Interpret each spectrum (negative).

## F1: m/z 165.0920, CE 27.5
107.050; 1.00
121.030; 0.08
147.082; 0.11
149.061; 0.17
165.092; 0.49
The ion is C10H13O2-. (p = 1.00).
Peak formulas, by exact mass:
- 107.050 = C7H7O- (C3H6O lost)
- 121.030 = C7H5O2- (C3H8 lost)
- 147.082 = C10H11O- (H2O lost)
- 149.061 = C9H9O2- (CH4 lost)
- 165.092 = C10H13O2- (precursor)

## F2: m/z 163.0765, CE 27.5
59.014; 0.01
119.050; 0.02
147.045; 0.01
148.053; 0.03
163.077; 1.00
The ion is C10H11O2-. Class: Phenols. (p = 1.00).
Peak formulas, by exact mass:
- 59.014 = C2H3O2- (C8H8 lost)
- 119.050 = C8H7O- (C2H4O lost)
- 147.045 = C9H7O2- (CH4 lost)
- 148.053 = C9H8O2-•
- 163.077 = C10H11O2- (precursor)

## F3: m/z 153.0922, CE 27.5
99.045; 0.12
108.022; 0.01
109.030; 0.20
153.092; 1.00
The ion is C9H13O2-. (p = 0.99).
Peak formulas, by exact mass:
- 99.045 = C5H7O2- (C4H6 lost)
- 109.030 = C6H5O2- (C3H8 lost)
- 153.092 = C9H13O2- (precursor)

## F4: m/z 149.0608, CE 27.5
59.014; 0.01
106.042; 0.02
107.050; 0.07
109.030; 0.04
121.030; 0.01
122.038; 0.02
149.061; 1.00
C9H9O2-; most likely C9H10O2 as [M-H]-. No structure assigned. (p = 1.00).
Peak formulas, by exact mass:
- 59.014 = C2H3O2- (C7H6 lost)
- 106.042 = C7H6O-•
- 107.050 = C7H7O- (C2H2O lost)
- 109.030 = C6H5O2- (C3H4 lost)
- 121.030 = C7H5O2- (C2H4 lost)
- 122.038 = C7H6O2-•
- 149.061 = C9H9O2- (precursor)
Ranked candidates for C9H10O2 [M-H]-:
- Benzyl acetate, CC(=O)OCc1ccccc1 30%
- 4'-Hydroxy-3'-methylacetophenone, CC(=O)c1ccc(O)c(C)c1 4%
- CC(=O)c1cc(C)ccc1O 3%
- other 63%

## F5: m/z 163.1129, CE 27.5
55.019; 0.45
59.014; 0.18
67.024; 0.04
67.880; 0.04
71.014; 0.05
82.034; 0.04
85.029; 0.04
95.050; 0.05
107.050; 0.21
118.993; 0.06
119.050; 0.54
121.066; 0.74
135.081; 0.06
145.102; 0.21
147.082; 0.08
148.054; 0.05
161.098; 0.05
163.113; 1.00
C11H15O-; most likely C11H16O as [M-H]-. No structure assigned. (p = 0.89).
Peak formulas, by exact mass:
- 55.019 = C3H3O- (C8H12 lost)
- 95.050 = C6H7O- (C5H8 lost)
- 107.050 = C7H7O- (C4H8 lost)
- 119.050 = C8H7O- (C3H8 lost)
- 121.066 = C8H9O- (C3H6 lost)
- 135.081 = C9H11O- (C2H4 lost)
- 145.102 = C11H13- (H2O lost)
- 147.082 = C10H11O- (CH4 lost)
- 163.113 = C11H15O- (precursor)

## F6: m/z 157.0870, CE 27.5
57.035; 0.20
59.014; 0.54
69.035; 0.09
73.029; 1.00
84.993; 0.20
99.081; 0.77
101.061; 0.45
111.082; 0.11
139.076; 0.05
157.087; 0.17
The ion is C8H13O3-. (p = 0.99).
Peak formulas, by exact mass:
- 57.035 = C3H5O- (C5H8O2 lost)
- 59.014 = C2H3O2- (C6H10O lost)
- 69.035 = C4H5O- (C4H8O2 lost)
- 73.029 = C3H5O2- (C5H8O lost)
- 84.993 = C3HO3- (C5H12 lost)
- 99.081 = C6H11O- (C2H2O2 lost)
- 101.061 = C5H9O2- (C3H4O lost)
- 111.082 = C7H11O- (CH2O2 lost)
- 139.076 = C8H11O2- (H2O lost)
- 157.087 = C8H13O3- (precursor)

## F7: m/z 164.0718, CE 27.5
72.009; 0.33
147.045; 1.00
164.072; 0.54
C9H11NO2, seen as [M-H]-; assigned to Phenylalanine, NC(Cc1ccccc1)C(=O)O. Class: Carboxylic acids and derivatives. (p = 0.97).
Peak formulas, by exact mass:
- 72.009 = C2H2NO2- (C7H8 lost)
- 147.045 = C9H7O2- (NH3 lost)
- 164.072 = C9H10NO2- (precursor)
Ranked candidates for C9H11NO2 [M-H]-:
- Phenylalanine, NC(Cc1ccccc1)C(=O)O 97%
- other 3%

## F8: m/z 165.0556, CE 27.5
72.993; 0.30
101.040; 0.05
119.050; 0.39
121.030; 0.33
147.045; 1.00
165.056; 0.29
C9H10O3, seen as [M-H]-. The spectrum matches 3-phenyllactic acid, O=C(O)C(O)Cc1ccccc1 (MSI level 2).
Peak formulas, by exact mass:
- 72.993 = C2HO3- (C7H8 lost)
- 119.050 = C8H7O- (CH2O2 lost)
- 147.045 = C9H7O2- (H2O lost)
- 165.056 = C9H9O3- (precursor)

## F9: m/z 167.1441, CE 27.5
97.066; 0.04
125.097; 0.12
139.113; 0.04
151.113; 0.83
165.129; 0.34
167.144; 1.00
C11H19O-; most likely C11H20O as [M-H]-. No structure assigned. (p = 0.99).
Peak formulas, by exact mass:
- 97.066 = C6H9O- (C5H10 lost)
- 125.097 = C8H13O- (C3H6 lost)
- 139.113 = C9H15O- (C2H4 lost)
- 151.113 = C10H15O- (CH4 lost)
- 167.144 = C11H19O- (precursor)
Ranked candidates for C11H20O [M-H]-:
- CC(C)C1CCC(C)C(C)C1=O 16%
- 3-methyl-6-propan-2-ylcycloheptan-1-one, CC1CCC(C(C)C)CC(=O)C1 4%
- 2,2-dimethylcyclononan-1-one, CC1(C)CCCCCCCC1=O 4%
- 3-methylcyclodecan-1-one, CC1CCCCCCCC(=O)C1 4%
- 2-Methylisoborneol, CC1(O)CC2CCC1(C)C2(C)C 4%
- other 68%

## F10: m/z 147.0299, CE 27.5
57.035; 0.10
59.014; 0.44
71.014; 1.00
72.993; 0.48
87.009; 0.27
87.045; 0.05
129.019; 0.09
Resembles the [M-H]- spectrum of Ascorbic acid (O=C1OC(C(O)CO)C(O)=C1O, m/z 175.0248); the precursor differs by -CO. Formula C5H8O5, [M-H]-. Treat the relationship as a lead only.
Peak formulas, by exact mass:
- 57.035 = C3H5O- (C2H2O4 lost)
- 59.014 = C2H3O2- (C3H4O3 lost)
- 71.014 = C3H3O2- (C2H4O3 lost)
- 72.993 = C2HO3- (C3H6O2 lost)
- 87.009 = C3H3O3- (C2H4O2 lost)
- 129.019 = C5H5O4- (H2O lost)

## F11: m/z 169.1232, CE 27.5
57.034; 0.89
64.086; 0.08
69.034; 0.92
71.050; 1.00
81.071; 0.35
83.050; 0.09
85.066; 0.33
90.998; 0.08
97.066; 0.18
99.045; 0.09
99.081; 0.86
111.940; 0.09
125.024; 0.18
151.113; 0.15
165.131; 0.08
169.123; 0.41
The ion is C10H17O2-. (p = 1.00).
Peak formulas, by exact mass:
- 57.034 = C3H5O- (C7H12O lost)
- 69.034 = C4H5O- (C6H12O lost)
- 71.050 = C4H7O- (C6H10O lost)
- 81.071 = C6H9- (C4H8O2 lost)
- 83.050 = C5H7O- (C5H10O lost)
- 85.066 = C5H9O- (C5H8O lost)
- 97.066 = C6H9O- (C4H8O lost)
- 99.045 = C5H7O2- (C5H10 lost)
- 99.081 = C6H11O- (C4H6O lost)
- 151.113 = C10H15O- (H2O lost)
- 169.123 = C10H17O2- (precursor)

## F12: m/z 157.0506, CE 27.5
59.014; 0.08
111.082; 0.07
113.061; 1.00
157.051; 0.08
The ion is C7H9O4-. (p = 1.00).
Peak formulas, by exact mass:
- 59.014 = C2H3O2- (C5H6O2 lost)
- 113.061 = C6H9O2- (CO2 lost)
- 157.051 = C7H9O4- (precursor)

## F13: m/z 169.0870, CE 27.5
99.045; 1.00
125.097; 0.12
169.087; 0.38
The ion is C9H13O3-. (p = 0.99).
Peak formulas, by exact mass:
- 99.045 = C5H7O2- (C4H6O lost)
- 125.097 = C8H13O- (CO2 lost)
- 169.087 = C9H13O3- (precursor)

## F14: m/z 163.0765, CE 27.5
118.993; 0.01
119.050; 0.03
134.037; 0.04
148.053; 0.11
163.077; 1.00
The ion is C10H11O2-. (p = 1.00).
Peak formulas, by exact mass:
- 119.050 = C8H7O- (C2H4O lost)
- 134.037 = C8H6O2-•
- 148.053 = C9H8O2-•
- 163.077 = C10H11O2- (precursor)

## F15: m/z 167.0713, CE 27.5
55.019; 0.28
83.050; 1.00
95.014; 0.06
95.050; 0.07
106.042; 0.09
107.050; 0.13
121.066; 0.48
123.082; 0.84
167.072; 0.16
The ion is C9H11O3-. (p = 0.99).
Peak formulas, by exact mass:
- 55.019 = C3H3O- (C6H8O2 lost)
- 83.050 = C5H7O- (C4H4O2 lost)
- 95.014 = C5H3O2- (C4H8O lost)
- 95.050 = C6H7O- (C3H4O2 lost)
- 107.050 = C7H7O- (C2H4O2 lost)
- 121.066 = C8H9O- (CH2O2 lost)
- 123.082 = C8H11O- (CO2 lost)
- 167.072 = C9H11O3- (precursor)

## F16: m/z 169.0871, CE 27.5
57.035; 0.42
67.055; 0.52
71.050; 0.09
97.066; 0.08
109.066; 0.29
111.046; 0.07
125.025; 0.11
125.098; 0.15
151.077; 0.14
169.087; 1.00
The ion is C9H13O3-. (p = 0.99).
Peak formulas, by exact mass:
- 57.035 = C3H5O- (C6H8O2 lost)
- 67.055 = C5H7- (C4H6O3 lost)
- 71.050 = C4H7O- (C5H6O2 lost)
- 97.066 = C6H9O- (C3H4O2 lost)
- 109.066 = C7H9O- (C2H4O2 lost)
- 111.046 = C6H7O2- (C3H6O lost)
- 125.025 = C6H5O3- (C3H8 lost)
- 125.098 = C8H13O- (CO2 lost)
- 151.077 = C9H11O2- (H2O lost)
- 169.087 = C9H13O3- (precursor)

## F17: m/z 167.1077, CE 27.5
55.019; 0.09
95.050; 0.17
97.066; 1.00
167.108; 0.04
The ion is C10H15O2-. (p = 1.00).
Peak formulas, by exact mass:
- 55.019 = C3H3O- (C7H12O lost)
- 95.050 = C6H7O- (C4H8O lost)
- 97.066 = C6H9O- (C4H6O lost)
- 167.108 = C10H15O2- (precursor)

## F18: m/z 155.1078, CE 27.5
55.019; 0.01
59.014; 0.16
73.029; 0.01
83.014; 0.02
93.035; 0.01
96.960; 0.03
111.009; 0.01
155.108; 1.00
The ion is C9H15O2-. (p = 1.00).
Peak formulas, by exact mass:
- 55.019 = C3H3O- (C6H12O lost)
- 59.014 = C2H3O2- (C7H12 lost)
- 73.029 = C3H5O2- (C6H10 lost)
- 83.014 = C4H3O2- (C5H12 lost)
- 93.035 = C6H5O- (C3H10O lost)
- 155.108 = C9H15O2- (precursor)

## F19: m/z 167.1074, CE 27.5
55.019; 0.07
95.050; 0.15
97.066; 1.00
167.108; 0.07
The ion is C10H15O2-. (p = 1.00).
Peak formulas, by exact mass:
- 55.019 = C3H3O- (C7H12O lost)
- 95.050 = C6H7O- (C4H8O lost)
- 97.066 = C6H9O- (C4H6O lost)
- 167.108 = C10H15O2- (precursor)

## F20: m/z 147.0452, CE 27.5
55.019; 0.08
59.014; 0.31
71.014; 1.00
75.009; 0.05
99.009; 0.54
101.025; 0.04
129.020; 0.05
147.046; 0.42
The ion is C9H7O2-. (p = 1.00).
Peak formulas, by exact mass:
- 55.019 = C3H3O- (C6H4O lost)
- 59.014 = C2H3O2- (C7H4 lost)
- 71.014 = C3H3O2- (C6H4 lost)
- 147.046 = C9H7O2- (precursor)

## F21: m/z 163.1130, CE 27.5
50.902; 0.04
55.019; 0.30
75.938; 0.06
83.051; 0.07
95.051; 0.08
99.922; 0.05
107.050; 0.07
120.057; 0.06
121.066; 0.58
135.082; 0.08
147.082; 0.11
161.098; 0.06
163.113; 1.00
C11H15O-; most likely C11H16O as [M-H]-. No structure assigned. (p = 0.98).
Peak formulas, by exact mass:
- 55.019 = C3H3O- (C8H12 lost)
- 83.051 = C5H7O- (C6H8 lost)
- 95.051 = C6H7O- (C5H8 lost)
- 107.050 = C7H7O- (C4H8 lost)
- 120.057 = C8H8O-•
- 121.066 = C8H9O- (C3H6 lost)
- 135.082 = C9H11O- (C2H4 lost)
- 147.082 = C10H11O- (CH4 lost)
- 163.113 = C11H15O- (precursor)
Ranked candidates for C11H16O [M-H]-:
- 4,7,7-trimethylbicyclo[4.1.0]hept-3-ene-3-carbaldehyde, CC1=C(C=O)CC2C(C1)C2(C)C 4%
- 3,7,7-trimethylbicyclo[4.1.1]oct-3-en-2-one, CC1=CCC2CC(C1=O)C2(C)C 3%
- 4,7,7-trimethyl-3-methylidenebicyclo[2.2.1]heptan-2-one, C=C1C(=O)C2CCC1(C)C2(C)C 3%
- CC12CCCCC1=CC(=O)CC2 3%
- other 87%

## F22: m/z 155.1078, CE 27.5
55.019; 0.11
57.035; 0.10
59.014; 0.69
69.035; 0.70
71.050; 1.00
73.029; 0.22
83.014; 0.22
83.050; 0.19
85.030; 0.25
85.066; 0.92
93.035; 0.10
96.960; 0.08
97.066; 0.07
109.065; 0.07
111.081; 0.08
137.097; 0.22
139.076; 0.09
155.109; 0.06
The ion is C9H15O2-. (p = 1.00).
Peak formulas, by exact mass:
- 55.019 = C3H3O- (C6H12O lost)
- 57.035 = C3H5O- (C6H10O lost)
- 59.014 = C2H3O2- (C7H12 lost)
- 69.035 = C4H5O- (C5H10O lost)
- 71.050 = C4H7O- (C5H8O lost)
- 73.029 = C3H5O2- (C6H10 lost)
- 83.014 = C4H3O2- (C5H12 lost)
- 83.050 = C5H7O- (C4H8O lost)
- 85.030 = C4H5O2- (C5H10 lost)
- 85.066 = C5H9O- (C4H6O lost)
- 93.035 = C6H5O- (C3H10O lost)
- 97.066 = C6H9O- (C3H6O lost)
- 109.065 = C7H9O- (C2H6O lost)
- 111.081 = C7H11O- (C2H4O lost)
- 137.097 = C9H13O- (H2O lost)
- 139.076 = C8H11O2- (CH4 lost)
- 155.109 = C9H15O2- (precursor)

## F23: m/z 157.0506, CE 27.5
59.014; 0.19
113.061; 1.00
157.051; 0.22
The ion is C7H9O4-. (p = 1.00).
Peak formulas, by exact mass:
- 59.014 = C2H3O2- (C5H6O2 lost)
- 113.061 = C6H9O2- (CO2 lost)
- 157.051 = C7H9O4- (precursor)

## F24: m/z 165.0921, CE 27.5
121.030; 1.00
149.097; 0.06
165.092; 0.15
The ion is C10H13O2-. (p = 1.00).
Peak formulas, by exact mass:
- 121.030 = C7H5O2- (C3H8 lost)
- 165.092 = C10H13O2- (precursor)

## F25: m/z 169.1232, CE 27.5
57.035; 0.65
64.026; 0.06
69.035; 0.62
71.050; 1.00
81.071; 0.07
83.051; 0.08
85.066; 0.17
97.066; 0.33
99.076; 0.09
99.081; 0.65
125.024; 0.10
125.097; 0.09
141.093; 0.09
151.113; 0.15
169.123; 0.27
The ion is C10H17O2-. (p = 1.00).
Peak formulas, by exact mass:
- 57.035 = C3H5O- (C7H12O lost)
- 69.035 = C4H5O- (C6H12O lost)
- 71.050 = C4H7O- (C6H10O lost)
- 81.071 = C6H9- (C4H8O2 lost)
- 83.051 = C5H7O- (C5H10O lost)
- 85.066 = C5H9O- (C5H8O lost)
- 97.066 = C6H9O- (C4H8O lost)
- 99.081 = C6H11O- (C4H6O lost)
- 125.097 = C8H13O- (C2H4O lost)
- 141.093 = C8H13O2- (C2H4 lost)
- 151.113 = C10H15O- (H2O lost)
- 169.123 = C10H17O2- (precursor)

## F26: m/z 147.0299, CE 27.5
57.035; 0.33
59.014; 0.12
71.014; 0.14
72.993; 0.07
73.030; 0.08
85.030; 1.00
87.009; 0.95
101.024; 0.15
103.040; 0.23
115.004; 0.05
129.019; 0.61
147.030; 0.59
Citramalic acid, C5H8O5, [M-H]-, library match (level 2). SMILES C(=O)(O)C(C)(O)CC(=O)O.
Peak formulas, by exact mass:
- 57.035 = C3H5O- (C2H2O4 lost)
- 59.014 = C2H3O2- acetate or sugar cross-ring ion
- 85.030 = C4H5O2- (CH2O3 lost)
- 87.009 = C3H3O3- (C2H4O2 lost)
- 101.024 = C4H5O3- (CH2O2 lost)
- 103.040 = C4H7O3- (CO2 lost)
- 129.019 = C5H5O4- (H2O lost)
- 147.030 = C5H7O5- (precursor)

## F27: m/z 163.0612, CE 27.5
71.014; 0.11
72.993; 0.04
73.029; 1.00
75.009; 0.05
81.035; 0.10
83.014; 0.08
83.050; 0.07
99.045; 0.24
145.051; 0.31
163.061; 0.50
The ion is C6H11O5-. (p = 1.00).
Peak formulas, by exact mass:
- 71.014 = C3H3O2- (C3H8O3 lost)
- 72.993 = C2HO3- (C4H10O2 lost)
- 73.029 = C3H5O2- (C3H6O3 lost)
- 75.009 = C2H3O3- (C4H8O2 lost)
- 81.035 = C5H5O- (CH6O4 lost)
- 83.014 = C4H3O2- (C2H8O3 lost)
- 83.050 = C5H7O- (CH4O4 lost)
- 99.045 = C5H7O2- (CH2O2 + H2O lost)
- 145.051 = C6H9O4- (H2O lost)
- 163.061 = C6H11O5- (precursor)

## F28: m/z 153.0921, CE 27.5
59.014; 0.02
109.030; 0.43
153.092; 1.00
The ion is C9H13O2-. (p = 0.99).
Peak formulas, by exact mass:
- 59.014 = C2H3O2- (C7H10 lost)
- 109.030 = C6H5O2- (C3H8 lost)
- 153.092 = C9H13O2- (precursor)

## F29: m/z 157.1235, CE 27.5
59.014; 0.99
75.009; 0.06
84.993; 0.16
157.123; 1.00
The ion is C9H17O2-. (p = 1.00).
Peak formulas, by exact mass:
- 59.014 = C2H3O2- (C7H14 lost)
- 157.123 = C9H17O2- (precursor)

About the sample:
Study organism: Illicium henryi
Acquired on: Q Exactive
Study: Reference metabolome of Illicium henryi, several tissues, redundant spectra removed
